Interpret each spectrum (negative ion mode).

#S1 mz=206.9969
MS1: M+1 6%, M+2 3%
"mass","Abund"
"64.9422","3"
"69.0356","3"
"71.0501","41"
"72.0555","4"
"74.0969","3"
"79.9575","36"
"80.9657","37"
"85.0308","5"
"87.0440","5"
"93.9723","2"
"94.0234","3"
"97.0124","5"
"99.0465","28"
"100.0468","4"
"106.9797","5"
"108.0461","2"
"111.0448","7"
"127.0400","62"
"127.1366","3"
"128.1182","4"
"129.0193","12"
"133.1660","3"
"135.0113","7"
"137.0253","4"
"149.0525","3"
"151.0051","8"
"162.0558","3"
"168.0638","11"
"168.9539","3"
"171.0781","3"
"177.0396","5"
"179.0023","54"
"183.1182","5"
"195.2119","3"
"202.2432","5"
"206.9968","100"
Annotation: C6H7O6S-; most likely C6H8O6S as [M-H]-. No structure assigned. Confidence 0.92. tR 1.9 min. Collision energy 15.
Structure candidates for C6H8O6S [M-H]-, most likely first: 34% furaneol sulfate, CC1=C(OS(=O)(=O)O)C(=O)C(C)O1; 5% 4.5-Dimethyl-3-hydroxy-2,5-dihydrofuran-2-one sulfate, CC1=C(OS(=O)(=O)O)C(=O)OC1C; 61% not listed
Fragment ions: m/z 206.9968 C6H7O6S- (precursor); m/z 179.0023 C5H7O5S- (loss of CO); m/z 135.0113 C4H7O3S- (loss of C2O3); m/z 129.0193 C5H5O4- (loss of CH2O2S); m/z 127.0400 C6H7O3- (loss of SO3); m/z 111.0448 C6H7O2- (loss of O4S); m/z 106.9797 C2H3O3S-; m/z 99.0465 C5H7O2-; m/z 87.0440 C4H7O2-; m/z 85.0308 C4H5O2-; m/z 80.9657 HO3S-; m/z 71.0501 C4H7O-; m/z 69.0356 C4H5O-

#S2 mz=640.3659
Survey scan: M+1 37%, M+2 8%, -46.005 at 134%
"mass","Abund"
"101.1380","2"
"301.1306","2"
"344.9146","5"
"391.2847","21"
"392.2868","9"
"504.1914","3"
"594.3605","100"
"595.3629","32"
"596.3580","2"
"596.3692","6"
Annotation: Composition C33H54NO11-; not identified further. Confidence 1.00. tR 6.8 min. Collision energy 15.
Fragment ions: m/z 594.3605 C32H52NO9- (loss of CH2O2); m/z 391.2847 C24H39O4-

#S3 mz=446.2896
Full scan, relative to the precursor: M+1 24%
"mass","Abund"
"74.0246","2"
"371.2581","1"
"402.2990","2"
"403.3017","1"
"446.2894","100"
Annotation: Composition C26H40NO5-; not identified further. Confidence 0.96. tR 7.4 min. Collision energy 15.
Fragment ions: m/z 446.2894 C26H40NO5- (precursor); m/z 402.2990 C25H40NO3- (loss of CO2); m/z 371.2581 C24H35O3- (loss of C2H5NO2); m/z 74.0246 C2H4NO2-

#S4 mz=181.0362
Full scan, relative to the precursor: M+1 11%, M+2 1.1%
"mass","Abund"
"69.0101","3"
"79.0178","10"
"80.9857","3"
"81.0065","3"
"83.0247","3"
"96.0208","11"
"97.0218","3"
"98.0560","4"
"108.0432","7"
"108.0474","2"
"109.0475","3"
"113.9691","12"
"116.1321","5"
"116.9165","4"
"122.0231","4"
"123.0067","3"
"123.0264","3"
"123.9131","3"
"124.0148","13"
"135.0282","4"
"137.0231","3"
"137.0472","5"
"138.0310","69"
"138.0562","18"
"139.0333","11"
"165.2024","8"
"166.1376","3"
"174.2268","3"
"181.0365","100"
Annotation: Composition C6H5N4O3-; not identified further. Confidence 0.99. tR 1.7 min. Collision energy 15.
Fragment ions: m/z 181.0365 C6H5N4O3- (precursor); m/z 138.0310 C5H4N3O2- (loss of HNCO); m/z 137.0472 C5H5N4O- (loss of CO2); m/z 124.0148 C4H2N3O2- (loss of C2H3NO); m/z 96.0208 C3H2N3O- (loss of C3H3NO2); m/z 83.0247 C3H3N2O- (loss of C3H2N2O2)

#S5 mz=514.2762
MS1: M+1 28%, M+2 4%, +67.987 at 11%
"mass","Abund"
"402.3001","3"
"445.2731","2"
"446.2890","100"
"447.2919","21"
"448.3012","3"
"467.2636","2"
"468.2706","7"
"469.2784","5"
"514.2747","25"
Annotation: Composition C27H41NNaO7-; not identified further. Another ion of the same compound would help confirm this. Confidence 0.94. tR 7.4 min. Collision energy 15.
Fragment ions: m/z 514.2747 C27H41NNaO7- (precursor); m/z 468.2706 C26H39NNaO5- (loss of CH2O2)

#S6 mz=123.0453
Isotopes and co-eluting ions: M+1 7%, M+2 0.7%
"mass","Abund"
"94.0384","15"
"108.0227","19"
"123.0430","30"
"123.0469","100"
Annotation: Composition C7H7O2-; not identified further. May be an in-source fragment. Confidence 0.94. tR 2.8 min. Collision energy 15.

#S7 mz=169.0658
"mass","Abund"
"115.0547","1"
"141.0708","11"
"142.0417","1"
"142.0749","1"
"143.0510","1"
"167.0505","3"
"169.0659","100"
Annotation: Composition C12H9O-; not identified further. Confidence 1.00. tR 7.4 min. Collision energy 15.
Fragment ions: m/z 169.0659 C12H9O- (precursor); m/z 143.0510 C10H7O- (loss of C2H2); m/z 141.0708 C11H9- (loss of CO); m/z 115.0547 C9H7- (loss of C3H2O)

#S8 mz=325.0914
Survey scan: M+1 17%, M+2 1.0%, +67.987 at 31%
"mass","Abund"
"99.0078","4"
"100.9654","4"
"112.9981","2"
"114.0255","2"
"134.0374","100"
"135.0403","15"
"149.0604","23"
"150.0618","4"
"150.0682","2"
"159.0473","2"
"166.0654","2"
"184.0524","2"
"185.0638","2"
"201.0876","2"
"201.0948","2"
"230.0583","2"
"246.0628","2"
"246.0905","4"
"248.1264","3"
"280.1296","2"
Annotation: C15H17O8-; most likely C15H18O8 as [M-H]-. No structure assigned. Confidence 0.90. tR 3.9 min. Collision energy 15.
Structure candidates for C15H18O8 [M-H]-, most likely first: 45% 4-vinylguaiacol glucuronide, C=Cc1ccc(OC2OC(C(=O)O)C(O)C(O)C2O)c(OC)c1; 55% not listed
Fragment ions: m/z 149.0604 C9H9O2-

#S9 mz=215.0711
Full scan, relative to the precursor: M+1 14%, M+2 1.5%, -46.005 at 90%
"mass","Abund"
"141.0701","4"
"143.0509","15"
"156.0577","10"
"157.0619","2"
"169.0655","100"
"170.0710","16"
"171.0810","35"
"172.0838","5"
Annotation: Composition C13H11O3-; not identified further. Likely class: Naphthalenes. Confidence 1.00. tR 3.9 min. Collision energy 15.
Fragment ions: m/z 171.0810 C12H11O- (loss of CO2); m/z 169.0655 C12H9O- (loss of CH2O2); m/z 143.0509 C10H7O- (loss of C3H4O2); m/z 141.0701 C11H9- (loss of C2H2O3)

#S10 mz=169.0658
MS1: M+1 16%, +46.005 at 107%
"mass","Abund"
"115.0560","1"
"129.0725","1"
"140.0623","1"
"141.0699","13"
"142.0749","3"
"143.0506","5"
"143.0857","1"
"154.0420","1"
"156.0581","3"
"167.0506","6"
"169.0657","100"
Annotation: Composition C12H9O-; not identified further. Confidence 1.00. tR 3.9 min. Collision energy 15.
Fragment ions: m/z 169.0657 C12H9O- (precursor); m/z 143.0506 C10H7O- (loss of C2H2); m/z 141.0699 C11H9- (loss of CO); m/z 115.0560 C9H7- (loss of C3H2O)

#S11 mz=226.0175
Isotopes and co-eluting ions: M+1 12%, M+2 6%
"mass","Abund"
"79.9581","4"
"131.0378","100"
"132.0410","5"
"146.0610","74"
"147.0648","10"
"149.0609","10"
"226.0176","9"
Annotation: Tentative composition C9H8NO4S-. Confidence 0.87. tR 3.6 min. Collision energy 15.
Fragment ions: m/z 226.0176 C9H8NO4S- (precursor); m/z 146.0610 C9H8NO- (loss of SO3)

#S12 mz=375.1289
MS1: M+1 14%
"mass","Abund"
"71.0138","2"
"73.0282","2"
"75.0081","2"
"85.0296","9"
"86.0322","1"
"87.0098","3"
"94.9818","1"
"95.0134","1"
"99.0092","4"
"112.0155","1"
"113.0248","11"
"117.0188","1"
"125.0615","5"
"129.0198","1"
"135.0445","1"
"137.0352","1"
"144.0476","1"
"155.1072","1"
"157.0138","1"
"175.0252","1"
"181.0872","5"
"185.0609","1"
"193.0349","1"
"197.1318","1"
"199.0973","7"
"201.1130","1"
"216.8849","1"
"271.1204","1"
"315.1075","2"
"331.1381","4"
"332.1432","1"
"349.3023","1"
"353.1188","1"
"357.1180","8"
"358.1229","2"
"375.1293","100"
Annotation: Composition C16H23O10-; not identified further. Confidence 1.00. tR 2.1 min. Collision energy 15.
Fragment ions: m/z 375.1293 C16H23O10- (precursor); m/z 357.1180 C16H21O9- (loss of H2O); m/z 331.1381 C15H23O8- (loss of CO2); m/z 315.1075 C14H19O8- (loss of C2H4O2); m/z 271.1204 C13H19O6-; m/z 201.1130 C10H17O4-; m/z 199.0973 C10H15O4-; m/z 193.0349 C6H9O7-; m/z 185.0609 C12H9O2-; m/z 181.0872 C10H13O3-; m/z 175.0252 C6H7O6-; m/z 157.0138 C6H5O5-; m/z 155.1072 C9H15O2-; m/z 135.0445 C8H7O2-; m/z 129.0198 C5H5O4-; m/z 125.0615 C7H9O2-; m/z 117.0188 C4H5O4-; m/z 113.0248 C5H5O3-; m/z 99.0092 C4H3O3-; m/z 95.0134 C5H3O2-; m/z 87.0098 C3H3O3-; m/z 85.0296 C4H5O2-; m/z 75.0081 C2H3O3-; m/z 73.0282 C3H5O2-; m/z 71.0138 C3H3O2-

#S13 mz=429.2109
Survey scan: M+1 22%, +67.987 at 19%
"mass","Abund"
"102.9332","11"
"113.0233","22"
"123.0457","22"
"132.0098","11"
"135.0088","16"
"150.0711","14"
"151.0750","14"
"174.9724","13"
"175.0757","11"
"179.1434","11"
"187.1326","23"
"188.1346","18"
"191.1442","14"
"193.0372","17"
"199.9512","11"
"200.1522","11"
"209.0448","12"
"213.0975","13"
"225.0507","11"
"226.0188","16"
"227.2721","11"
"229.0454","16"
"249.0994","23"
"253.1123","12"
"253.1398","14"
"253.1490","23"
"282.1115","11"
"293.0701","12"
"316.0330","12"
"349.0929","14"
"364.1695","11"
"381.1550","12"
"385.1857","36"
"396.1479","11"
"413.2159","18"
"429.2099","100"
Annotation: No annotation. tR 3.5 min. Collision energy 15.

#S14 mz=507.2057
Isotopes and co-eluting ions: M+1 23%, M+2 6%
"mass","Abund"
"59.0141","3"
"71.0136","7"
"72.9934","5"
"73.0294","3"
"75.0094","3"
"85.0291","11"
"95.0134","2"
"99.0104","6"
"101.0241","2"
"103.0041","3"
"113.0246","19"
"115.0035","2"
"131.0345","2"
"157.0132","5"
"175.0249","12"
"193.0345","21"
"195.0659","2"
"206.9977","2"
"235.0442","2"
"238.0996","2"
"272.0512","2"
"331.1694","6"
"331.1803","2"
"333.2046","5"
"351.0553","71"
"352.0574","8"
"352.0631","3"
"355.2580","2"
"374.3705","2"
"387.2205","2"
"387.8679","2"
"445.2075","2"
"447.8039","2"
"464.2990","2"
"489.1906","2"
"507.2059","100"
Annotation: C22H35O13-; most likely C22H36O13 as [M-H]-. No structure assigned. Confidence 0.96. tR 6.2 min. Collision energy 15.
Fragment ions: m/z 507.2059 C22H35O13- (precursor); m/z 351.0553 C12H15O12-; m/z 333.2046 C20H29O4-; m/z 193.0345 C6H9O7-; m/z 175.0249 C6H7O6-; m/z 157.0132 C6H5O5-; m/z 113.0246 C5H5O3-; m/z 85.0291 C4H5O2-; m/z 75.0094 C2H3O3-; m/z 72.9934 C2HO3-; m/z 71.0136 C3H3O2-; m/z 59.0141 C2H3O2-

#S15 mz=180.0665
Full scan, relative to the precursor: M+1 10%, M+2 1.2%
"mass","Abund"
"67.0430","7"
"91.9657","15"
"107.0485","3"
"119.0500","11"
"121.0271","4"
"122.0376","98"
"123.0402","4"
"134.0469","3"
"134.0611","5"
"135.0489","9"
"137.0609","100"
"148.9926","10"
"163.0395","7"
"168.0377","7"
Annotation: C9H10NO3-; most likely C9H11NO3 as [M-H]-. No structure assigned. Confidence 0.76. tR 2.6 min. Collision energy 15.
Fragment ions: m/z 163.0395 C9H7O3- (loss of NH3); m/z 137.0609 C8H9O2- (loss of HNCO); m/z 134.0611 C8H8NO- (loss of CH2O2); m/z 119.0500 C8H7O- (loss of CH3NO2)

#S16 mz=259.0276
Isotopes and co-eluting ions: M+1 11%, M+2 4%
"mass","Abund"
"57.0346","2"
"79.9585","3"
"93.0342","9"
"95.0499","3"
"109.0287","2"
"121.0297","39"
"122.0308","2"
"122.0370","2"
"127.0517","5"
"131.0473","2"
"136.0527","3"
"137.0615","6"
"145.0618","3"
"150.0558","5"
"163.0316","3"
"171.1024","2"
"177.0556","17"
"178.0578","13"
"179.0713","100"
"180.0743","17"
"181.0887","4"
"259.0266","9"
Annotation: C10H11O6S-; most likely C10H12O6S as [M-H]-. No structure assigned. Confidence 0.96. tR 2.6 min. Collision energy 15.
Structure candidates for C10H12O6S [M-H]-, most likely first: 6% CC(=O)CCc1ccc(OS(=O)(=O)O)c(O)c1 (in silico); 5% CC(=O)CCc1ccc(O)c(OS(=O)(=O)O)c1 (in silico); 89% not listed
Fragment ions: m/z 259.0266 C10H11O6S- (precursor); m/z 179.0713 C10H11O3- (loss of SO3); m/z 177.0556 C10H9O3- (loss of H2O3S); m/z 137.0615 C8H9O2-; m/z 121.0297 C7H5O2-; m/z 93.0342 C6H5O-

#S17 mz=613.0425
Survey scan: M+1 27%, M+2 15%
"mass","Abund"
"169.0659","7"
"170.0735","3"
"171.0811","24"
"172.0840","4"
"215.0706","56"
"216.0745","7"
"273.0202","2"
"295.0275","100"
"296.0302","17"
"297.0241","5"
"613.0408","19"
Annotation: No annotation. tR 3.9 min. Collision energy 15.

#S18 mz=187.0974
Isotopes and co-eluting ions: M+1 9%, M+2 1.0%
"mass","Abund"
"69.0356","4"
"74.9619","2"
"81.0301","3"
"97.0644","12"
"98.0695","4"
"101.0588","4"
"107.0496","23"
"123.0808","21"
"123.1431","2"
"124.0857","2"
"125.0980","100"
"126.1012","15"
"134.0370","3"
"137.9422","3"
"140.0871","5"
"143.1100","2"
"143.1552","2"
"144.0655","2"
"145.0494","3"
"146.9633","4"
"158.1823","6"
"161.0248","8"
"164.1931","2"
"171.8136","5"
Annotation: C9H15O4-; most likely C9H16O4 as [M-H]-. No structure assigned. Confidence 0.99. tR 4.3 min. Collision energy 15.
Structure candidates for C9H16O4 [M-H]-, most likely first: 32% Azelaic acid, O=C(O)CCCCCCCC(=O)O; 68% not listed
Fragment ions: m/z 125.0980 C8H13O- (loss of CH2O3); m/z 123.0808 C8H11O- (loss of CH2O2 + H2O); m/z 107.0496 C7H7O- (loss of C2H8O3)

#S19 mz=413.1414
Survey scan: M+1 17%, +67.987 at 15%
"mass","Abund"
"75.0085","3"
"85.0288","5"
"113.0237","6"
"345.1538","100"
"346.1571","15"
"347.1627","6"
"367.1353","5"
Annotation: Composition C17H26NaO10-; not identified further. Another ion of the same compound would help confirm this. Confidence 0.97. tR 4.9 min. Collision energy 15.
Fragment ions: m/z 367.1353 C16H24NaO8- (loss of CH2O2); m/z 113.0237 C5H5O3-; m/z 85.0288 C4H5O2-

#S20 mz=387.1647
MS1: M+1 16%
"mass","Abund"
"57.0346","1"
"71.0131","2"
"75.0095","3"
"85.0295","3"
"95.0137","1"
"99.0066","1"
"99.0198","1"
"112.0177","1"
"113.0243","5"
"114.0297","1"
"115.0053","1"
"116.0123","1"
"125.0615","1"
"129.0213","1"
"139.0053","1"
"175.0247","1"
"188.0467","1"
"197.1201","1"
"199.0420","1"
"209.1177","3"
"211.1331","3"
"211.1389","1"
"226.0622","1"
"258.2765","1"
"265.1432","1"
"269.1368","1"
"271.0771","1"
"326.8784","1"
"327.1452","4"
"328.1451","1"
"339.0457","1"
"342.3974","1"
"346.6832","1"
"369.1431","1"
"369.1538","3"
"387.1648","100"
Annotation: Composition C18H27O9-; not identified further. Confidence 0.94. tR 2.7 min. Collision energy 15.
Fragment ions: m/z 387.1648 C18H27O9- (precursor); m/z 369.1538 C18H25O8- (loss of H2O); m/z 327.1452 C16H23O7- (loss of C2H4O2); m/z 265.1432 C15H21O4-; m/z 211.1331 C12H19O3-; m/z 209.1177 C12H17O3-; m/z 199.0420 C12H7O3-; m/z 197.1201 C11H17O3-; m/z 175.0247 C6H7O6-; m/z 125.0615 C7H9O2-; m/z 113.0243 C5H5O3-; m/z 95.0137 C5H3O2-; m/z 85.0295 C4H5O2-; m/z 75.0095 C2H3O3-; m/z 71.0131 C3H3O2-; m/z 57.0346 C3H5O-

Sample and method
Instrument: Waters SYNAPT G2-S
